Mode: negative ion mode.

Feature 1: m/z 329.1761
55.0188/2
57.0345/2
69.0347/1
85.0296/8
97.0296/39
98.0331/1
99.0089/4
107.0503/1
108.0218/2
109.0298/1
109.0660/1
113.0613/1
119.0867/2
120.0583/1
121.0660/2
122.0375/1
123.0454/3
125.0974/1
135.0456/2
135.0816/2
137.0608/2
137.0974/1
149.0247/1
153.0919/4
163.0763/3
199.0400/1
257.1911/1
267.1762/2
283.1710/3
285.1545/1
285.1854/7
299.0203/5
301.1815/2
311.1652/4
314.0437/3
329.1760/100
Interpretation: Composition C20H25O4-; not identified further. CE 27.5.
Peak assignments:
55.0188 = C3H3O-
57.0345 = C3H5O-
85.0296 = C4H5O2-
97.0296 = C5H5O2-
99.0089 = C4H3O3-
119.0867 = C9H11-
121.0660 = C8H9O-
123.0454 = C7H7O2-
135.0456 = C8H7O2-
135.0816 = C9H11O-
137.0608 = C8H9O2-
153.0919 = C9H13O2-
163.0763 = C10H11O2-
267.1762 = C19H23O-
283.1710 = C19H23O2-
285.1854 = C19H25O2-
301.1815 = C19H25O3-
311.1652 = C20H23O3-
329.1760 = C20H25O4- (precursor)

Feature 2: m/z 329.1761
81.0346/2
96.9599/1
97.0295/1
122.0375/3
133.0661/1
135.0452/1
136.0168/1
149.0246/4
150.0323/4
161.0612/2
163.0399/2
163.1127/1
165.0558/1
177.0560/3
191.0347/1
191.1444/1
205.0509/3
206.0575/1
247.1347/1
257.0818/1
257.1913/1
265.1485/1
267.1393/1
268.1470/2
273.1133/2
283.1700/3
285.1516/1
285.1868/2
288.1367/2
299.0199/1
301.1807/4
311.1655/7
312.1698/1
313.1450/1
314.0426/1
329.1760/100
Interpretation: Composition C20H25O4-; not identified further. CE 27.5.
Peak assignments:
81.0346 = C5H5O-
97.0295 = C5H5O2-
122.0375 = C7H6O2-•
133.0661 = C9H9O-
135.0452 = C8H7O2-
136.0168 = C7H4O3-•
149.0246 = C8H5O3-
150.0323 = C8H6O3-•
161.0612 = C10H9O2-
163.0399 = C9H7O3-
163.1127 = C11H15O-
165.0558 = C9H9O3-
177.0560 = C10H9O3-
191.0347 = C10H7O4-
191.1444 = C13H19O-
205.0509 = C11H9O4-
247.1347 = C15H19O3-
257.0818 = C15H13O4-
257.1913 = C18H25O-
267.1393 = C18H19O2-
268.1470 = C18H20O2-•
273.1133 = C16H17O4-
283.1700 = C19H23O2-
285.1868 = C19H25O2-
288.1367 = C17H20O4-•
301.1807 = C19H25O3-
311.1655 = C20H23O3-
313.1450 = C19H21O4-
329.1760 = C20H25O4- (precursor)

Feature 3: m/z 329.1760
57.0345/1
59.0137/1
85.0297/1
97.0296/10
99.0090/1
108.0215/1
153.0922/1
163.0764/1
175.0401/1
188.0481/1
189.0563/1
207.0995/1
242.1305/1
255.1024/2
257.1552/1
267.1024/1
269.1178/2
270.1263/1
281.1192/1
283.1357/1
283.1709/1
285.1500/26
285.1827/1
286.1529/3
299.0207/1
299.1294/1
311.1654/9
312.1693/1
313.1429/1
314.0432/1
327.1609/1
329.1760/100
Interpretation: Composition C20H25O4-; not identified further. CE 27.5.
Peak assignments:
85.0297 = C4H5O2-
97.0296 = C5H5O2-
255.1024 = C16H15O3-
267.1024 = C17H15O3-
269.1178 = C17H17O3-
285.1500 = C18H21O3-
311.1654 = C20H23O3-
329.1760 = C20H25O4- (precursor)

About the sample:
Study organism: Scutellaria barbata
Instrument: Q Exactive
Project: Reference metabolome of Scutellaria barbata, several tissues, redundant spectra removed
